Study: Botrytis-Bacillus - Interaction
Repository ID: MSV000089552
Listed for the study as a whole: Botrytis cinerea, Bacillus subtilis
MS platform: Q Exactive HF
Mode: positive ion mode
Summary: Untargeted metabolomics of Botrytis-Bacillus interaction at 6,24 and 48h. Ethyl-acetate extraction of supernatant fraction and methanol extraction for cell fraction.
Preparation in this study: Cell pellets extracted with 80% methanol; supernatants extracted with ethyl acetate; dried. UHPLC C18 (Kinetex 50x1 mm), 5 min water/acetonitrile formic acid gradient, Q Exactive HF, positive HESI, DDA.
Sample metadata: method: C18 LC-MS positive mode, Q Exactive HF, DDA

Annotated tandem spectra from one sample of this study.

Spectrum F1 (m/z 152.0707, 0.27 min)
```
(152.0706,100.0) (C8H10NO2+ precursor)
(146.9964,2.1)
(134.0601,18.4) (C8H8NO+ (loss of H2O))
(128.9864,1.2)
(124.0757,1.6) (C7H10NO+ (loss of CO))
(110.0604,1.5) (C6H8NO+ (loss of C2H2O))
(109.0525,30.5) (C6H7NO+•)
(108.0444,1.9) (C6H6NO+ (loss of C2H4O))
(106.0654,1.6) (C7H8N+ (loss of CH2O2))
```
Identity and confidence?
Ion formula C8H10NO2+; adduct and structure open.

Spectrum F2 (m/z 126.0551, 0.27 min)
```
(126.0550,99.6) (C6H8NO2+ precursor)
(120.9808,4.8)
(108.0447,100.0) (C6H6NO+ (loss of H2O))
(102.9706,12.7)
(93.0372,6.4)
(84.9602,75.4)
(80.0501,6.3) (C5H6N+ (loss of CH2O2))
(56.9654,5.4)
```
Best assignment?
Likely formula C6H7NO2 ([M+H]+, ion C6H8NO2+).
Chance of each structure for C6H7NO2 [M+H]+: 4-Aminocatechol, Nc1ccc(O)c(O)c1 13% | none of these 87%

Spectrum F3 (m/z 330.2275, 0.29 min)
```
(330.2274,15.9) (C17H32NO5+ precursor)
(142.1229,4.7) (C8H16NO+)
(123.1170,28.4) (C9H15+)
(116.1073,100.0) (C6H14NO+)
(115.0393,5.9) (C5H7O3+)
(84.0813,7.5) (C5H10N+)
(81.0705,11.2) (C6H9+)
(76.0763,11.1) (C3H10NO+)
```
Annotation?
Likely formula C17H31NO5 ([M+H]+, ion C17H32NO5+). Likely class: Fatty Acyls.
Chance of each structure for C17H31NO5 [M+H]+: COCCN1C(C)(C)CC(OC(=O)CCCC(=O)O)CC1(C)C (in silico) 9% | COCCN1C(C)(C)CC(OC(=O)CCC(=O)OC)CC1(C)C (in silico) 6% | none of these 85%

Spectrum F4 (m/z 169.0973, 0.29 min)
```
(169.0971,100.0) (C8H13N2O2+ precursor)
(141.1022,7.3) (C7H13N2O+ (loss of CO))
(128.0231,9.5)
(125.1073,3.4) (C7H13N2+ (loss of CO2))
(119.0181,5.1)
(98.0605,15.6) (C5H8NO+ (loss of C3H5NO))
(72.0450,8.0) (C3H6NO+ (loss of C5H7NO))
(70.0658,84.2) (C4H8N+ (loss of C4H5NO2))
(56.9655,4.8)
```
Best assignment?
Ion formula C8H13N2O2+; adduct and structure open. Likely class: Carboxylic acids and derivatives.

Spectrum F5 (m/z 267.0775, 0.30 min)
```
(267.0771,100.0) (C10H16N2NaO3S+ precursor)
(239.0229,4.5)
(224.1843,12.9)
(222.9908,7.5)
(203.0793,79.5) (C9H12N2NaO2+ (loss of CH4OS))
(194.9599,16.1)
(184.9753,8.1)
(182.1707,3.5)
(178.9635,4.3)
(176.9499,9.4)
(176.0556,16.7) (C7H9N2NaO2+•)
(171.9605,7.7)
(168.9797,5.2)
(166.9848,42.6)
(166.9649,16.3) (C4H2NNaO3S+•)
(152.9902,4.6)
(150.9698,42.3) (C4H2NNaO2S+•)
(148.9745,5.1)
(148.9535,6.6)
(143.1350,4.0)
(138.9701,8.0)
(134.9716,3.9)
(123.0560,7.1) (C6H7N2O+)
(122.0712,6.5)
(120.9593,8.6) (C3NNaOS+•)
(118.9643,4.2)
(104.9646,4.6) (C2HO3S+)
(94.9440,4.5)
```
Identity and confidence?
Likely formula C10H16N2O3S ([M+Na]+, ion C10H16N2NaO3S+). Likely class: Carboxylic acids and derivatives. Another ion of the same compound would help confirm this.

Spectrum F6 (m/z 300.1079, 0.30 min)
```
(300.1056,23.8) (C13H18NO7+ precursor)
(127.0390,12.8) (C6H7O3+)
(124.0395,100.0) (C6H6NO2+)
(123.1170,5.0) (C9H15+)
(102.0918,10.2) (C5H12NO+)
(97.0288,23.8) (C5H5O2+)
(86.0970,8.3) (C5H12N+)
(69.0341,9.7) (C4H5O+)
```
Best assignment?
Ion formula C13H18NO7+; adduct and structure open.
Chance of each structure for C13H17NO7 [M+H]+: COC1OC(COC(=O)c2ccccn2)C(O)C(O)C1O 7% | COC1OC(COC(=O)c2cccnc2)C(O)C(O)C1O (in silico) 4% | none of these 89%

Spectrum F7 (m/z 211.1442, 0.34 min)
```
(211.1443,100.0) (C11H19N2O2+ precursor)
(193.1922,6.0)
(183.1489,18.7) (C10H19N2O+ (loss of CO))
(182.9976,15.0)
(141.1023,14.9)
(138.1282,13.4) (C9H16N+ (loss of C2H3NO2))
(128.9863,9.1)
(116.9658,5.5)
(114.0914,7.4) (C6H12NO+ (loss of C5H7NO))
(113.1075,11.4)
(112.1122,25.8)
(98.0605,10.8) (C5H8NO+)
(86.0969,44.6) (C5H12N+)
(75.9976,5.5)
(70.0658,71.9) (C4H8N+)
(55.0182,6.1)
```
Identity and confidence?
Tentative: Cyclo(proline-leucine) (C11H18N2O2, [M+H]+), CC(C)CC1N=C(O)C2CCCN2C1=O, or a close isomer. Class: Organic acids and derivatives > Carboxylic acids and derivatives.

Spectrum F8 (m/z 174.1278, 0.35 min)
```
(174.1278,100.0) (C12H16N+ precursor)
(167.0558,3.8)
(159.1045,6.8) (C11H13N+•)
(158.0966,5.2) (C11H12N+ (loss of CH4))
(151.0191,4.4)
(146.0601,4.0)
(144.0809,4.4) (C10H10N+ (loss of C2H6))
(135.9703,4.0)
(133.0076,5.8)
(132.0808,21.9) (C9H10N+ (loss of C3H6))
(130.0656,4.6) (C9H8N+ (loss of C3H8))
(123.9450,3.2)
(118.0656,4.5) (C8H8N+ (loss of C4H8))
(117.9596,4.9)
(97.0082,5.5)
(90.9480,4.0)
(55.9349,5.7)
```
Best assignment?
Likely formula C12H15N ([M+H]+, ion C12H16N+).
Chance of each structure for C12H15N [M+H]+: 2,2,4-Trimethyl-1,2-dihydroquinoline, CC1=CC(C)(C)Nc2ccccc21 19% | 4-propan-2-yl-7,8-dihydroisoquinoline, CC(C)c1cncc2c1C=CCC2 4% | none of these 77%

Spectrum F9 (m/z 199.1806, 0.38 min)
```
(199.1799,23.4) (C11H23N2O+ precursor)
(181.0966,21.9)
(181.0791,4.5)
(171.0130,4.9)
(153.1023,52.0)
(144.9975,41.5)
(130.9819,34.5)
(125.0712,18.4)
(116.9663,5.3)
(100.0761,34.2) (C5H10NO+ (loss of C6H13N))
(83.0860,6.2) (C6H11+)
(74.0970,100.0) (C4H12N+)
(72.0449,5.1) (C3H6NO+)
(70.0657,45.9) (C4H8N+)
```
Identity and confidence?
Likely formula C11H22N2O ([M+H]+, ion C11H23N2O+). Likely class: Organic carbonic acids and derivatives.
Chance of each structure for C11H22N2O [M+H]+: 3-cyclohexyl-1,1-diethylurea, CCN(CC)C(=O)NC1CCCCC1 46% | none of these 54%

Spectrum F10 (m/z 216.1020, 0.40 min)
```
(216.1022,15.8) (C13H14NO2+ precursor)
(159.0682,4.3)
(158.0601,100.0) (C10H8NO+ (loss of C3H6O))
(133.9750,6.4)
(130.0648,19.5) (C9H8N+ (loss of C4H6O2))
(115.9642,10.0)
```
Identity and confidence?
Likely formula C13H13NO2 ([M+H]+, ion C13H14NO2+).

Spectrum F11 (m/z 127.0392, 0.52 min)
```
(127.0392,100.0) (C6H7O3+ precursor)
(116.9664,31.9)
(109.0287,96.9) (C6H5O2+ (loss of H2O))
(81.0340,51.3) (C5H5O+ (loss of CH2O2))
(80.9456,4.5)
(71.0498,6.1) (C4H7O+ (loss of C2O2))
(55.9351,36.0)
(55.0185,6.2) (C3H3O+ (loss of C3H4O2))
(53.0393,12.9) (C4H5+ (loss of C2H2O3))
```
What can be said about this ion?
Ion formula C6H7O3+; adduct and structure open.

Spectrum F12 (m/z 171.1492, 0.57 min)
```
(171.1492,95.6) (C9H19N2O+ precursor)
(143.1181,15.8) (C7H15N2O+ (loss of C2H4))
(142.1465,5.0)
(130.9818,5.4)
(126.0914,27.0) (C7H12NO+ (loss of C2H7N))
(114.0915,13.3) (C6H12NO+ (loss of C3H7N))
(100.1123,14.2) (C6H14N+ (loss of C3H5NO))
(100.0760,5.2) (C5H10NO+ (loss of C4H9N))
(98.0970,25.7) (C6H12N+ (loss of C3H7NO))
(97.0652,7.6) (C6H9O+ (loss of C3H10N2))
(89.0714,100.0) (C3H9N2O+ (loss of C6H10))
(86.0969,37.3) (C5H12N+ (loss of C4H7NO))
(83.0860,28.1) (C6H11+ (loss of C3H8N2O))
(81.0340,4.5) (C5H5O+ (loss of C4H14N2))
(75.0557,4.3) (C2H7N2O+ (loss of C7H12))
(72.0814,50.3) (C4H10N+ (loss of C5H9NO))
(72.0450,95.6) (C3H6NO+ (loss of C6H13N))
(69.0707,12.9) (C5H9+)
(55.0549,15.0) (C4H7+)
```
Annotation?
Likely formula C9H18N2O ([M+H]+, ion C9H19N2O+).
Chance of each structure for C9H18N2O [M+H]+: 3-Cyclohexyl-1,1-dimethylurea, CN(C)C(=O)NC1CCCCC1 37% | none of these 63%

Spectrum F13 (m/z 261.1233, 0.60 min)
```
(261.1233,45.0) (C14H17N2O3+ precursor)
(233.1284,7.1) (C13H17N2O2+ (loss of CO))
(155.0815,19.9) (C7H11N2O2+ (*C1N=C(O)C2CCCN2C1=O))
(154.0737,10.7) (C7H10N2O2+•)
(147.0441,6.2) (C9H7O2+)
(136.0757,99.3) (C8H10NO+ tyrosine immonium)
(113.0712,5.4) (C5H9N2O+)
(107.0495,39.0) (C7H7O+ hydroxybenzyl)
(98.0605,23.1) (C5H8NO+)
(70.0658,100.0) (C4H8N+ pyrrolinium (proline/pyrrolidine immonium))
```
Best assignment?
C14H16N2O3, seen as [M+H]+. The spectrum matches cyclo(tyrosyl-prolyl), O=C1C(Cc2ccc(O)cc2)N=C(O)C2CCCN12 (MSI level 2). Class: Organic acids and derivatives > Carboxylic acids and derivatives.

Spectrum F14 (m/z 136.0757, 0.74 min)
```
(136.0757,34.9) (C8H10NO+ precursor)
(130.9819,7.8)
(119.0493,38.1) (C8H7O+ (loss of NH3))
(118.0651,4.1) (C8H8N+ (loss of H2O))
(116.9662,5.3)
(91.0547,100.0) (C7H7+ (loss of CH3NO))
```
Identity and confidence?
Ion formula C8H10NO+; adduct and structure open. Possibly formed in the source.

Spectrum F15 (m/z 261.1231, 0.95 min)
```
(261.1232,43.0) (C14H17N2O3+ precursor)
(233.1283,7.1) (C13H17N2O2+ (loss of CO))
(155.0815,19.2) (C7H11N2O2+ (*C1N=C(O)C2CCCN2C1=O))
(154.0737,10.3) (C7H10N2O2+•)
(147.0440,5.8) (C9H7O2+)
(136.0757,93.0) (C8H10NO+ tyrosine immonium)
(113.0712,5.2) (C5H9N2O+)
(107.0494,36.8) (C7H7O+ hydroxybenzyl)
(98.0604,18.2) (C5H8NO+)
(70.0657,100.0) (C4H8N+ pyrrolinium (proline/pyrrolidine immonium))
```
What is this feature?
cyclo(tyrosyl-prolyl), C14H16N2O3, [M+H]+, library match (level 2). SMILES O=C1C(Cc2ccc(O)cc2)N=C(O)C2CCCN12 Isomers are not excluded. Compound class: Organic acids and derivatives / Carboxylic acids and derivatives.

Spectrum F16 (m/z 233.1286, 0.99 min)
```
(233.1281,22.8) (C13H17N2O2+ precursor)
(188.1069,50.0) (C12H14NO+ (loss of CH3NO))
(164.0701,10.5)
(147.0441,10.8) (C9H7O2+ (loss of C4H10N2))
(136.0758,46.7) (C8H10NO+ (loss of C5H7NO))
(122.0602,7.5)
(121.0650,10.1) (C8H9O+)
(119.0492,4.7) (C8H7O+)
(70.0657,100.0) (C4H8N+)
```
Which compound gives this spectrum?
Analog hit: tyrosyl-proline | NC(Cc1ccc(O)cc1)C(=O)N1CCCC1C(=O)O | [M+H]+ | delta -46.0055 | -CH2O2. (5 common, 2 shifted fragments) Formula C13H16N2O2, [M+H]+. The formula is firmer than the structure.

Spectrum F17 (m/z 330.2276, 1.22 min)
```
(330.2279,16.8) (C17H32NO5+ precursor)
(219.7738,7.2)
(142.1230,4.4) (C8H16NO+)
(123.1170,29.8) (C9H15+)
(116.1073,100.0) (C6H14NO+)
(115.0393,7.0) (C5H7O3+)
(84.0812,9.2) (C5H10N+)
(81.0706,12.0) (C6H9+)
(76.0762,11.3) (C3H10NO+)
```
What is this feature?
Likely formula C17H31NO5 ([M+H]+, ion C17H32NO5+). Likely class: Fatty Acyls.
Chance of each structure for C17H31NO5 [M+H]+: COCCN1C(C)(C)CC(OC(=O)CCCC(=O)O)CC1(C)C (in silico) 9% | COCCN1C(C)(C)CC(OC(=O)CCC(=O)OC)CC1(C)C (in silico) 6% | none of these 85%

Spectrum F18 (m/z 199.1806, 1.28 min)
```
(199.1812,22.0) (C11H23N2O+ precursor)
(194.9441,16.5)
(181.0762,43.6)
(100.0761,33.1) (C5H10NO+ (loss of C6H13N))
(83.0859,6.4) (C6H11+)
(74.0970,100.0) (C4H12N+)
```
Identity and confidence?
Likely formula C11H22N2O ([M+H]+, ion C11H23N2O+). Likely class: Organic carbonic acids and derivatives.
Chance of each structure for C11H22N2O [M+H]+: 3-cyclohexyl-1,1-diethylurea, CCN(CC)C(=O)NC1CCCCC1 27% | none of these 73%
